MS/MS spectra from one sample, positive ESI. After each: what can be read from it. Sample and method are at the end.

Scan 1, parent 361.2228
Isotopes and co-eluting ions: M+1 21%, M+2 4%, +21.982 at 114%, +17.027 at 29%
# faint, ≤ 10 %
245.1391,157.0136 [C6H5O5+]
# intense, > 30 %
185.0814 [C9H13O4+],129.0187 [C5H5O4+]
Which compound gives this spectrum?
[M+H]+ of Tributyl citrate (C18H32O7); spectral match. CCCCOC(=O)CC(O)(CC(=O)OCCCC)C(=O)OCCCC. RT = 16.8 min Collision energy 27.5.

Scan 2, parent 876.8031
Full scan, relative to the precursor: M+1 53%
# faint, ≤ 10 %
617.5154,279.2326 [C18H31O2+],247.2426 [C18H31+],163.1486 [C12H19+],151.1486 [C11H19+],147.1173 [C11H15+],137.1328,107.0861 [C8H11+],99.0811 [C6H11O+],93.0706 [C7H9+]
# moderate, 10–30 %
563.5051 [C36H67O4+],265.2533 [C18H33O+],149.1329,135.1172,123.1173,121.1017,111.1174 [C8H15+],97.1019 [C7H13+],85.1020 [C6H13+],71.0864 [C5H11+],69.0708 [C5H9+],67.0551 [C5H7+]
# intense, > 30 %
603.5370 [C39H71O4+],577.5211 [C37H69O4+],109.1018 [C8H13+],95.0862 [C7H11+],83.0863 [C6H11+],81.0707 [C6H9+]
Best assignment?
Level 3: TG 52:2 | C55H102O6 | [M+NH4]+. RT = 16.8 min Collision energy 27.5.

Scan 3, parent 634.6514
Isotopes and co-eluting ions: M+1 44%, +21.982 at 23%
# faint, ≤ 10 %
90.9773,83.0863 [C6H11+],69.0707 [C5H9+]
# moderate, 10–30 %
616.6407 [C42H82NO+],368.3895,284.2957 [C18H38NO+],226.9520,158.9644
# intense, > 30 %
266.2849 [C18H36N+]
What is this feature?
Ion formula C42H84NO2+; adduct and structure open. (p = 1.00). RT = 16.8 min Collision energy 27.5.

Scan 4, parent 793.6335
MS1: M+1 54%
# faint, ≤ 10 %
595.4717 [C37H64NaO4+],593.4559 [C37H62NaO4+],573.4897,565.4247 [C35H58NaO4+],543.4415 [C33H60NaO4+],539.4084 [C33H56NaO4+],537.3932 [C33H54NaO4+],513.3933 [C31H54NaO4+],511.3777 [C31H52NaO4+],493.4266,491.4111,489.3952,135.1173,123.1173,121.1017,109.1018 [C8H13+],107.0862 [C8H11+],97.1019 [C7H13+],93.0706 [C7H9+],83.0863 [C6H11+],81.0707 [C6H9+],71.0864 [C5H11+],69.0708 [C5H9+],67.0551 [C5H7+],57.0708 [C4H9+]
# moderate, 10–30 %
515.4100 [C31H56NaO4+],95.0863 [C7H11+]
# intense, > 30 %
793.6338 [precursor]
What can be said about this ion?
Ion formula probably C49H86NaO6+. RT = 16.8 min Collision energy 27.5.

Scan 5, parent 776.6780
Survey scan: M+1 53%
# moderate, 10–30 %
587.5048 [C38H67O4+],561.4892 [C36H65O4+],533.4581 [C34H61O4+],517.4271 [C33H57O4+],505.4265 [C32H57O4+],477.3951 [C30H53O4+],263.2377 [C18H31O+],163.1486 [C12H19+],149.1329,137.1329,111.1174 [C8H15+],107.0861 [C8H11+],93.0706 [C7H9+],85.1019 [C6H13+]
# intense, > 30 %
491.4109 [C31H55O4+],479.4110 [C30H55O4+],135.1173,123.1173,121.1017,109.1018 [C8H13+],97.1019 [C7H13+],95.0862 [C7H11+],83.0863 [C6H11+],81.0707 [C6H9+],71.0864 [C5H11+],69.0708 [C5H9+],67.0551 [C5H7+],57.0708 [C4H9+]
Best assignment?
[M+NH4]+ of TG 45:3, C48H86O6 (rule-based lipid annotation). RT = 16.8 min Collision energy 27.5.

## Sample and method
Species: Homo sapiens
Instrument: Thermo Q Exactive Orbitrap
Study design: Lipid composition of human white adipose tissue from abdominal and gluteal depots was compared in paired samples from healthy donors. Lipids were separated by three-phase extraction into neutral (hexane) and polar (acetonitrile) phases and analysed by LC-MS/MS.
Sample metadata: material: adipose tissue; clinical group: healthy; extract: hexane phase (neutral lipids); chromatography: Reversed phase; Thermo Accucore C18 (150 x 2.1mm,2.6um); sample source: Abdominal WAT
Title: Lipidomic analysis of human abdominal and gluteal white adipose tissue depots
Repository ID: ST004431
